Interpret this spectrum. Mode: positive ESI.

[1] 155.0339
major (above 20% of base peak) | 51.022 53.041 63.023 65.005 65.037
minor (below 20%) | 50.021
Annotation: Ion C7H7O4+, likely [M+H]+ of C7H6O4; structure open. (p = 0.95).
Peak assignments: 51.022: C4H3+; 63.023: C5H3+ loss of C2H4O4

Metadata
Source: Ginkgo biloba
Mass spectrometer: 6520B Q-TOF LC/MS
Preparation in this study: Purified compounds analysed by LC-ESI MS/MS on an Agilent 6520B Q-TOF in positive ionization mode, isolated precursor acquisition.
Run type: standard
Dataset: MS/MS spectra of 48 purified compounds from Ginkgo Biloba
Keywords: Purified compounds from Ginkgo Biloba
